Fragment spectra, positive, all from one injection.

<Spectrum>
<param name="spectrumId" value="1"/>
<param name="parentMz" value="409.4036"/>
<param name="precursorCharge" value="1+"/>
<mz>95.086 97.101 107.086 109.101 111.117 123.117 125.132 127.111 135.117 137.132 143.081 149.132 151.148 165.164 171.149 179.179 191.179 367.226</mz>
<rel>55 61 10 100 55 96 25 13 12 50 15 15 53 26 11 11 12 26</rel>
<ion>"C7H11+" "C7H13+" "C8H11+" "C8H13+" "C8H15+" "C9H15+" "C9H17+" "C8H15O+" "C10H15+" "C10H17+" "" "C11H17+" "C11H19+" "C12H21+" "" "C13H23+" "C14H23+" ""</ion>
</Spectrum>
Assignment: Ion C27H53O2+, likely [M+H]+ of C27H52O2; structure open. Estimated probability 0.93. Elutes at 2210 s.

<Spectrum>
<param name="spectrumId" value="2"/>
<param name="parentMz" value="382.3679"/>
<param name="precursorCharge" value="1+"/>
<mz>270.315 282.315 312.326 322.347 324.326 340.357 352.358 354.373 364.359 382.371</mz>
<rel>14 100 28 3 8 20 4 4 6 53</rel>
<ion>"C18H40N+ (C6H8O2 lost)" "C19H40N+ (C5H8O2 lost)" "C20H42NO+ (C4H6O lost)" "" "C21H42NO+ (C3H6O lost)" "C22H46NO+ (C2H2O lost)" "" "" "C24H46NO+ (H2O lost)" "C24H48NO2+ (precursor)"</ion>
</Spectrum>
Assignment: Ion C24H48NO2+, likely [M+H]+ of C24H47NO2; structure open. Estimated probability 0.72. Elutes at 2215 s.

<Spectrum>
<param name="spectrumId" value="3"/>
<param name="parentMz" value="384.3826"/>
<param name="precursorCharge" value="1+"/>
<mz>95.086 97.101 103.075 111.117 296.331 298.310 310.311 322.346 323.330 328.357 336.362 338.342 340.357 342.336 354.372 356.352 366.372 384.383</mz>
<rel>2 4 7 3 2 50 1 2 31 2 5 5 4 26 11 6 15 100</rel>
<ion>"" "C7H13+" "C5H11O2+" "C8H15+" "" "C19H40NO+ (C5H10O lost)" "" "" "C22H43O+ (C2H7NO lost)" "C21H46NO+ (C3H4O lost)" "C23H46N+ (CH4O2 lost)" "C22H44NO+ (C2H6O lost)" "C22H46NO+ (C2H4O lost)" "C21H44NO2+ (C3H6 lost)" "C23H48NO+ (CH2O lost)" "C22H46NO2+ (C2H4 lost)" "C24H48NO+ (H2O lost)" "C24H50NO2+ (precursor)"</ion>
</Spectrum>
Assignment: Ion formula probably C24H50NO2+. Estimated probability 0.79. Elutes at 2233 s.

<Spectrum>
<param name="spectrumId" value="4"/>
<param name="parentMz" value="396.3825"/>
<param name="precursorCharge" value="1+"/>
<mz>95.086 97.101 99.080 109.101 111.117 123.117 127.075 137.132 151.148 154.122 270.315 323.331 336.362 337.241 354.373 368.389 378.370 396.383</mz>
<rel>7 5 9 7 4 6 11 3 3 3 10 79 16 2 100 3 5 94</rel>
<ion>"C7H11+" "C7H13+" "C6H11O+" "C8H13+" "" "C9H15+" "C7H11O2+" "" "" "" "C18H40N+ (C7H10O2 lost)" "C22H43O+ (C3H7NO lost)" "C23H46N+ (C2H4O2 lost)" "" "C23H48NO+ (C2H2O lost)" "" "C25H48NO+ (H2O lost)" "C25H50NO2+ (precursor)"</ion>
</Spectrum>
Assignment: Ion C25H50NO2+, likely [M+H]+ of C25H49NO2; structure open. Estimated probability 0.79. Elutes at 2242 s.

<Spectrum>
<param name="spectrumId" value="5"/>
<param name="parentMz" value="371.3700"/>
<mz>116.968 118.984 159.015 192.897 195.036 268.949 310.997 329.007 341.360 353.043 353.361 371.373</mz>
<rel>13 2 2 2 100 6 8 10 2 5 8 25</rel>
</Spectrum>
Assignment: No confident match or formula. Elutes at 2271 s.

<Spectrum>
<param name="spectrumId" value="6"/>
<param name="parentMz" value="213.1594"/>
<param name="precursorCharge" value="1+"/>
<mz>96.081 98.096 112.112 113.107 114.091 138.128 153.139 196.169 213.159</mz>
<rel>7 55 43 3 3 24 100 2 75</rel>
<ion>"C6H10N+ (C5H11NO2 lost)" "C6H12N+ (C5H9NO2 lost)" "C7H14N+ (C4H7NO2 lost)" "" "" "C9H16N+ (C2H5NO2 lost)" "C9H17N2+ (C2H4O2 lost)" "" "C11H21N2O2+ (precursor)"</ion>
</Spectrum>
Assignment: Ion C11H21N2O2+, likely [M+H]+ of C11H20N2O2; structure open. Estimated probability 0.90. Elutes at 2278 s.

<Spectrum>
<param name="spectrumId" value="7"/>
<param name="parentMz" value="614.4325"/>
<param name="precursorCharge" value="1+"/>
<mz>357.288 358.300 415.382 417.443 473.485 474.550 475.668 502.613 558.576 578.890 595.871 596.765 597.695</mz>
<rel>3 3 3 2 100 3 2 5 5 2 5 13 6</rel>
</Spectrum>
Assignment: No confident match or formula. Elutes at 2338 s.

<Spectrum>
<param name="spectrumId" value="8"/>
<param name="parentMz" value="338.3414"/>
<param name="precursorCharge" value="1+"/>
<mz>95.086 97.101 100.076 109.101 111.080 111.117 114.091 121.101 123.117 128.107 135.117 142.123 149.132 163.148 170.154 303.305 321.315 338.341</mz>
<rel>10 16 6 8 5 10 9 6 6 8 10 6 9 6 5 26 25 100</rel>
<ion>"C7H11+" "C7H13+" "C5H10NO+" "C8H13+" "C7H11O+" "C8H15+" "C6H12NO+" "C9H13+" "C9H15+" "C7H14NO+" "C10H15+" "C8H16NO+ (C14H28 lost)" "C11H17+ (C11H27NO lost)" "C12H19+ (C10H25NO lost)" "C10H20NO+ (C12H24 lost)" "C22H39+ (H2O + NH3 lost)" "C22H41O+ (NH3 lost)" "C22H44NO+ (precursor)"</ion>
</Spectrum>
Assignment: FA 22:1 amide, C22H43NO, [M+H]+ (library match). Belongs to fatty acid amide. Elutes at 2351 s.

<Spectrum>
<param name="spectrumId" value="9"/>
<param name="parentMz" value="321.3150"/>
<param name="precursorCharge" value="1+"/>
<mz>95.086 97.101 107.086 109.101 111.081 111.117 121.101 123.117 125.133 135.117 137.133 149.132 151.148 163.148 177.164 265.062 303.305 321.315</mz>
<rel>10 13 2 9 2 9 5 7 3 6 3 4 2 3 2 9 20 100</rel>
<ion>"C7H11+" "C7H13+" "C8H11+" "C8H13+" "C7H11O+" "C8H15+" "C9H13+" "C9H15+ (C13H26O lost)" "C9H17+ (C13H24O lost)" "C10H15+ (C12H26O lost)" "C10H17+ (C12H24O lost)" "C11H17+ (C11H24O lost)" "C11H19+ (C11H22O lost)" "C12H19+ (C10H22O lost)" "C13H21+ (C9H20O lost)" "" "C22H39+ (H2O lost)" "C22H41O+ (precursor)"</ion>
</Spectrum>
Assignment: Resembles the [M+H-H2O]+ spectrum of Lactobacillic acid (CCCCCCC1CC1CCCCCCCCCC(=O)O, m/z 279.2682); the precursor differs by +C3H6. Ion formula C22H41O+. Elutes at 2362 s.

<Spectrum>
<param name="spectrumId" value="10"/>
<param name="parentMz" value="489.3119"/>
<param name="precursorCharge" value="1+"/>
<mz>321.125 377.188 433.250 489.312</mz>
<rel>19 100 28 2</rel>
<ion>"C17H22O4P+ (C12H24 lost)" "C21H30O4P+ (C8H16 lost)" "C25H38O4P+ (C4H8 lost)" "C29H46O4P+ (precursor)"</ion>
</Spectrum>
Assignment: Ion C29H46O4P+, likely [M+H]+ of C29H45O4P; structure open. Estimated probability 0.92. Elutes at 2366 s.
Possible structures for C29H45O4P [M+H]+ (probability): bis(2,4-ditert-butylphenyl) methyl phosphate, COP(=O)(Oc1ccc(C(C)(C)C)cc1C(C)(C)C)Oc1ccc(C(C)(C)C)cc1C(C)(C)C: 0.31; something else: 0.69

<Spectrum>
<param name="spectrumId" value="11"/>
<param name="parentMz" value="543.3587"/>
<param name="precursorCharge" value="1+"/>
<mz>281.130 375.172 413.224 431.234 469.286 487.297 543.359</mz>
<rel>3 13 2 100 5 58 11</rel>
<ion>"" "C21H28O4P+ (C12H24 lost)" "" "C25H36O4P+ (C8H16 lost)" "C29H42O3P+ (C4H10O lost)" "C29H44O4P+ (C4H8 lost)" "C33H52O4P+ (precursor)"</ion>
</Spectrum>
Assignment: Ion C33H52O4P+, likely [M+H]+ of C33H51O4P; structure open. Estimated probability 0.91. Elutes at 2367 s.
Possible structures for C33H51O4P [M+H]+ (probability): CCC(C)OP1(=O)Oc2c(cc(C(C)(C)C)cc2C(C)(C)C)Cc2cc(C(C)(C)C)cc(C(C)(C)C)c2O1: 0.14; something else: 0.86

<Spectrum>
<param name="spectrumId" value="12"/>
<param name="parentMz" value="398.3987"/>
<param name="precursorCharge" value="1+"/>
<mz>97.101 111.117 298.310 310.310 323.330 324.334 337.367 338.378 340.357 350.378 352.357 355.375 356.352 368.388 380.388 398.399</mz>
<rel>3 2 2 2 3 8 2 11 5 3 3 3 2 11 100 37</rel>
<ion>"" "" "" "" "" "" "" "C23H48N+ (C2H4O2 lost)" "C22H46NO+ (C3H6O lost)" "" "" "" "" "C24H50NO+ (CH2O lost)" "C25H50NO+ (H2O lost)" "C25H52NO2+ (precursor)"</ion>
</Spectrum>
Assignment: Ion C25H52NO2+, likely [M+H]+ of C25H51NO2; structure open. Estimated probability 0.83. Elutes at 2414 s.
Possible structures for C25H51NO2 [M+H]+ (probability): N-(3-hydroxypropyl)docosanamide, CCCCCCCCCCCCCCCCCCCCCC(=O)NCCCO: 0.35; N-(2-hydroxypropyl)docosanamide, CCCCCCCCCCCCCCCCCCCCCC(=O)NCC(C)O: 0.08; something else: 0.57

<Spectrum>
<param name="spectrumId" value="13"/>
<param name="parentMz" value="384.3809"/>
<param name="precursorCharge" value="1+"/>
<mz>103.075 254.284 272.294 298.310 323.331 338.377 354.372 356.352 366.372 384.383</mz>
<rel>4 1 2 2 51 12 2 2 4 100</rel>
<ion>"C5H11O2+" "" "C17H38NO+ (C7H12O lost)" "" "C22H43O+ (C2H7NO lost)" "C23H48N+ (CH2O2 lost)" "C23H48NO+ (CH2O lost)" "" "C24H48NO+ (H2O lost)" "C24H50NO2+ (precursor)"</ion>
</Spectrum>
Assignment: Ion C24H50NO2+, likely [M+H]+ of C24H49NO2; structure open. Estimated probability 0.95. Elutes at 2435 s.
Possible structures for C24H49NO2 [M+H]+ (probability): NAE 22:0, CCCCCCCCCCCCCCCCCCCCCC(=O)NCCO: 0.13; something else: 0.87

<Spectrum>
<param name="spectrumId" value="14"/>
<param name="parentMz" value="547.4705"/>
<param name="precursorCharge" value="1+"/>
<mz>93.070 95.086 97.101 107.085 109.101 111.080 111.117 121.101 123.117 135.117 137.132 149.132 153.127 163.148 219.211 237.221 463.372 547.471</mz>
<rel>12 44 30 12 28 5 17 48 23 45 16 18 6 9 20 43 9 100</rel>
<ion>"C7H9+" "C7H11+" "C7H13+" "C8H11+" "C8H13+" "C7H11O+" "C8H15+" "C9H13+" "C9H15+" "C10H15+" "C10H17+" "C11H17+" "C10H17O+" "C12H19+" "C16H27+" "C16H29O+" "" "C35H63O4+ (precursor)"</ion>
</Spectrum>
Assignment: Ion C35H63O4+, likely [M+H-H2O]+ of C35H64O5; structure open. Class: Glycerolipids. Estimated probability 0.91. Elutes at 2446 s.

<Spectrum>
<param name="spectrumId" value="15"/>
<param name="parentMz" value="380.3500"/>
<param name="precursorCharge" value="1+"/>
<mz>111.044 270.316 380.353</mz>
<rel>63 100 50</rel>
<ion>"C6H7O2+" "C18H40N+ (C6H6O2 lost)" "C24H46NO2+ (precursor)"</ion>
</Spectrum>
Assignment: Ion C24H46NO2+, likely [M+H]+ of C24H45NO2; structure open. Estimated probability 0.92. Elutes at 2468 s.
Possible structures for C24H45NO2 [M+H]+ (probability): CCCCCCCCCCCCCCCCCCNCc1ccc(CO)o1 (in silico): 0.23; something else: 0.77

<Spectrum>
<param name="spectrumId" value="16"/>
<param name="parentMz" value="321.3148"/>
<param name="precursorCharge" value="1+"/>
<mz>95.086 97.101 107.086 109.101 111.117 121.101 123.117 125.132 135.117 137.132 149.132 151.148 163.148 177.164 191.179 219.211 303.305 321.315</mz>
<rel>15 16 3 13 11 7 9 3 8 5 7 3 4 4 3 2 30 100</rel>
<ion>"C7H11+" "C7H13+" "C8H11+" "C8H13+" "C8H15+" "C9H13+" "C9H15+ (C13H26O lost)" "C9H17+ (C13H24O lost)" "C10H15+ (C12H26O lost)" "C10H17+ (C12H24O lost)" "C11H17+ (C11H24O lost)" "C11H19+ (C11H22O lost)" "C12H19+ (C10H22O lost)" "C13H21+ (C9H20O lost)" "C14H23+ (C8H18O lost)" "C16H27+ (C6H14O lost)" "C22H39+ (H2O lost)" "C22H41O+ (precursor)"</ion>
</Spectrum>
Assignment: The ion is C22H41O+. Class: Fatty Acyls. Estimated probability 1.00. Elutes at 2632 s.

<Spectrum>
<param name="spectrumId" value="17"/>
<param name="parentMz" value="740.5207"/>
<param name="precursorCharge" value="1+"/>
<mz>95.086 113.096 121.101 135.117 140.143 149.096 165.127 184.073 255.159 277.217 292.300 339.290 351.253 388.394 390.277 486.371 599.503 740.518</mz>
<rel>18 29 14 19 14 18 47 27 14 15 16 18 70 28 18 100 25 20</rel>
<ion>"C7H11+" "C7H13O+" "C9H13+" "C10H15+" "C9H18N+" "C10H13O+" "C11H17O+" "C5H15NO4P+" "C14H23O4+" "C18H29O2+" "C20H38N+" "C21H39O3+" "C21H35O4+" "C27H50N+" "" "C27H53NO4P+" "C39H67O4+ (C2H8NO4P lost)" "C41H75NO8P+ (precursor)"</ion>
</Spectrum>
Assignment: The ion is C41H75NO8P+. Class: Glycerophospholipids. Estimated probability 1.00. Elutes at 2646 s.

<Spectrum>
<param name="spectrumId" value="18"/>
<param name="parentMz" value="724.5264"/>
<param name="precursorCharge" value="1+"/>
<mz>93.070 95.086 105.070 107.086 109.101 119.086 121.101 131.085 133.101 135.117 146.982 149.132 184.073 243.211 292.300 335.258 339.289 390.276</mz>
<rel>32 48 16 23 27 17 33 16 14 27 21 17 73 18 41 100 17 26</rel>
<ion>"C7H9+" "C7H11+" "C8H9+" "C8H11+" "C8H13+" "C9H11+" "C9H13+" "C10H11+" "C10H13+" "C10H15+" "" "C11H17+" "C5H15NO4P+" "C18H27+" "C20H38N+" "C21H35O3+" "C21H39O3+" ""</ion>
</Spectrum>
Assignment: The ion is C41H75NO7P+. Class: Glycerophospholipids. Estimated probability 1.00. Elutes at 2659 s.

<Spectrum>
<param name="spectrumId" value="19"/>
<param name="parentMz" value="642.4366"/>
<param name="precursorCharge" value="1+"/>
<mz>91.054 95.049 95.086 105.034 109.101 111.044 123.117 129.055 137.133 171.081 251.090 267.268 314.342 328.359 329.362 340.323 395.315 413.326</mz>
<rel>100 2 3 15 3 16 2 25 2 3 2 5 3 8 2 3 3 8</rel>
<ion>"C7H7+" "" "" "C7H5O+" "" "C6H7O2+" "" "C6H9O3+" "" "" "" "C18H35O+" "" "C21H46NO+" "" "" "" "C24H45O5+"</ion>
</Spectrum>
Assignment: Ion C38H60NO7+, likely [M+NH4]+ of C38H56O7; structure open. Estimated probability 0.96. Elutes at 2716 s.
Possible structures for C38H56O7 [M+NH4]+ (probability): CCCCCCCCCCCCCCCCCC(=O)OCC(O)C1OC(c2ccccc2)OC2COC(c3ccccc3)OC21: 0.07; CC(C)CCCCCCCCCCCCCCC(=O)OCC(O)C1OC(c2ccccc2)OC2COC(c3ccccc3)OC21: 0.04; something else: 0.89

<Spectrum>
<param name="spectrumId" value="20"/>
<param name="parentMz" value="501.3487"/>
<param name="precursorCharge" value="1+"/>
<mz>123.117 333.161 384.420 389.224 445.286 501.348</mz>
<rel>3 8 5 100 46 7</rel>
<ion>"" "C19H26O3P+ (C12H24 lost)" "" "C23H34O3P+ (C8H16 lost)" "C27H42O3P+ (C4H8 lost)" "C31H50O3P+ (precursor)"</ion>
</Spectrum>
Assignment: Ion C31H50O3P+, likely [M+H]+ of C31H49O3P; structure open. Class: Benzene and substituted derivatives. Estimated probability 0.97. Elutes at 2753 s.

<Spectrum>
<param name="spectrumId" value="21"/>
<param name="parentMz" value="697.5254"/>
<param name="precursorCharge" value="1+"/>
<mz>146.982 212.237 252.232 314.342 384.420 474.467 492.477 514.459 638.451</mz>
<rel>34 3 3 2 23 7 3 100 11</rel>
<ion>"C2H5NaO4P+" "" "" "" "C25H54NO+" "" "" "" "C34H66NNaO6P+ (C3H9N lost)"</ion>
</Spectrum>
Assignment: Lipid SM 32:1;O2 (C37H75N2O6P, [M+Na]+); chains and positions are not fixed. Estimated probability 0.95. Elutes at 2757 s.

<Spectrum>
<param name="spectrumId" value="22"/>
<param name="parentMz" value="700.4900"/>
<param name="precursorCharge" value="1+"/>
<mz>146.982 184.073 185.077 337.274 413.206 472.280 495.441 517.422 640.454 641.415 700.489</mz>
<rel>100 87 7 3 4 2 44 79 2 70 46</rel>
<ion>"C2H5NaO4P+" "" "" "" "C19H35NaO6P+" "C22H44NNaO6P+" "" "" "" "C33H63NaO8P+ (C3H9N lost)" "C36H72NNaO8P+ (precursor)"</ion>
</Spectrum>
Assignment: Tentative: PC 14:0_14:0 (C36H72NO8P, [M+Na]+). Branching and the place of the chain on the backbone are not determined. Compound class: phosphatidylcholine. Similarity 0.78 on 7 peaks. Elutes at 2810 s.

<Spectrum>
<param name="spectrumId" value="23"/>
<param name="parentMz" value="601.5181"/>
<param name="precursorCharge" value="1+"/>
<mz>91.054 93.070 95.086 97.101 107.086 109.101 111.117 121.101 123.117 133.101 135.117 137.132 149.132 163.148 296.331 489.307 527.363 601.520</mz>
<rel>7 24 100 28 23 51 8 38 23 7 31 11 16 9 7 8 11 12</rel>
<ion>"C7H7+" "C7H9+" "C7H11+" "C7H13+" "C8H11+" "C8H13+" "C8H15+" "C9H13+" "C9H15+" "C10H13+" "C10H15+" "C10H17+" "C11H17+" "C12H19+" "" "" "" "C39H69O4+ (precursor)"</ion>
</Spectrum>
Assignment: Ion C39H69O4+, likely [M+H-H2O]+ of C39H70O5; structure open. Class: Glycerolipids. Estimated probability 0.90. Elutes at 2833 s.

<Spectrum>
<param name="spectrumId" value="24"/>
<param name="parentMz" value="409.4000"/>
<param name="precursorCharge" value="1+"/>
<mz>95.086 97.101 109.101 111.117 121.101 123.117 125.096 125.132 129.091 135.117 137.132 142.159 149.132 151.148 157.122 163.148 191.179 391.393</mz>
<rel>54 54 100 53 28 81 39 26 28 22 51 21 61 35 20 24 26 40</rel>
<ion>"C7H11+" "C7H13+" "C8H13+" "C8H15+" "C9H13+" "C9H15+" "C8H13O+" "C9H17+" "C7H13O2+" "C10H15+" "C10H17+" "" "C11H17+" "C11H19+" "C9H17O2+" "C12H19+" "C14H23+" "C27H51O+ (H2O lost)"</ion>
</Spectrum>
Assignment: Ion C27H53O2+, likely [M+H]+ of C27H52O2; structure open. Estimated probability 0.93. Elutes at 2852 s.

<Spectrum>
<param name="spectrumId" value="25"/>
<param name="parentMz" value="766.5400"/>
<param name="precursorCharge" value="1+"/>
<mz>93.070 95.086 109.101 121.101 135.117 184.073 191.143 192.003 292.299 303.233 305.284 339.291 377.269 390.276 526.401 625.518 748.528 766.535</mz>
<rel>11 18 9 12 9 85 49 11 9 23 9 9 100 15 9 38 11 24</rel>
<ion>"C7H9+" "C7H11+" "C8H13+" "C9H13+" "C10H15+" "C5H15NO4P+" "C13H19O+" "" "C20H38N+" "C20H31O2+" "C21H37O+" "C21H39O3+" "C23H37O4+" "" "C30H57NO4P+" "C41H69O4+ (C2H8NO4P lost)" "C43H75NO7P+ (H2O lost)" "C43H77NO8P+ (precursor)"</ion>
</Spectrum>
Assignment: The ion is C43H77NO8P+. Class: Glycerophospholipids. Estimated probability 0.91. Elutes at 2863 s.

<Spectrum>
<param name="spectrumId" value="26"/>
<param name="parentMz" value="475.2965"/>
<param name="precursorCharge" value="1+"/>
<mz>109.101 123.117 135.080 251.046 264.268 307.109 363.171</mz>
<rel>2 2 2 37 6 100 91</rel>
<ion>"" "" "" "C12H12O4P+" "" "C16H20O4P+ (C12H24 lost)" "C20H28O4P+ (C8H16 lost)"</ion>
</Spectrum>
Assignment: Ion C28H44O4P+, likely [M+H]+ of C28H43O4P; structure open. Class: Organic phosphoric acids and derivatives. Estimated probability 0.98. Elutes at 2927 s.
Possible structures for C28H43O4P [M+H]+ (probability): bis(2,4-ditert-butylphenyl) hydrogen phosphate, CC(C)(C)c1ccc(OP(=O)(O)Oc2ccc(C(C)(C)C)cc2C(C)(C)C)c(C(C)(C)C)c1: 0.35; something else: 0.65

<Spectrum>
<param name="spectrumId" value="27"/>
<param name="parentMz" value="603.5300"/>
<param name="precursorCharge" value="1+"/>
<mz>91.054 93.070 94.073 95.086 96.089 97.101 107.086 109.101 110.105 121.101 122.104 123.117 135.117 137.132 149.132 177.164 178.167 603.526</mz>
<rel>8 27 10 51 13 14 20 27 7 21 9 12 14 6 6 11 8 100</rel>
<ion>"" "C7H9+" "" "C7H11+" "" "C7H13+" "C8H11+" "C8H13+" "" "C9H13+" "" "C9H15+" "C10H15+" "C10H17+" "C11H17+" "C13H21+" "" ""</ion>
</Spectrum>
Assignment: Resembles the [M+H-H2O]+ spectrum of DG 34:1 (m/z 577.5190); the precursor differs by +C2H2. Ion formula C39H71O4+. The link is tentative. Elutes at 2938 s.

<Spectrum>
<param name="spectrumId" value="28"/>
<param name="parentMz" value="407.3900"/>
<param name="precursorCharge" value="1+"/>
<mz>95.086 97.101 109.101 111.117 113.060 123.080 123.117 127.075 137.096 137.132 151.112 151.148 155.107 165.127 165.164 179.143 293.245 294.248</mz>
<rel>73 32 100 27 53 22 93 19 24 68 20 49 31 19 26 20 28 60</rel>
<ion>"C7H11+" "C7H13+" "C8H13+" "C8H15+" "C6H9O2+" "C8H11O+" "C9H15+" "C7H11O2+" "C9H13O+" "C10H17+" "C10H15O+" "C11H19+" "C9H15O2+" "C11H17O+" "C12H21+" "C12H19O+" "" ""</ion>
</Spectrum>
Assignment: Ion C27H51O2+, likely [M+H]+ of C27H50O2; structure open. Estimated probability 0.91. Elutes at 2965 s.
Possible structures for C27H50O2 [M+H]+ (probability): CCCCCCCCCCCCCCCCCCCCCCC1=CC(C)OC1=O (in silico): 0.07; something else: 0.93

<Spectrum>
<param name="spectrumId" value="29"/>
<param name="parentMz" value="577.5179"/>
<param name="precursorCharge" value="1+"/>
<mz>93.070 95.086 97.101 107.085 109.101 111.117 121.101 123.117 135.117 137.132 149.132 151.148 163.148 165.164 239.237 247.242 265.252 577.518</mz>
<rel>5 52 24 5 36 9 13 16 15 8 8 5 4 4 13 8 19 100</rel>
<ion>"C7H9+" "C7H11+" "C7H13+" "C8H11+" "C8H13+" "C8H15+" "C9H13+" "C9H15+" "C10H15+" "C10H17+" "C11H17+" "C11H19+" "C12H19+" "C12H21+" "C16H31O+" "C18H31+" "C18H33O+" "C37H69O4+ (precursor)"</ion>
</Spectrum>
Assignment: The ion is C37H69O4+. Class: Glycerolipids. Estimated probability 1.00. Elutes at 2980 s.

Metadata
Species: Homo sapiens
Instrument: LTQ Orbitrap Velos
Run details: material: primary human airway epithelial cells; treatment: icMERS-CoV infection; method: lipidomics LC-MS/MS positive mode, HSS T3 column, LTQ Orbitrap Velos; time: 48 h
Dataset: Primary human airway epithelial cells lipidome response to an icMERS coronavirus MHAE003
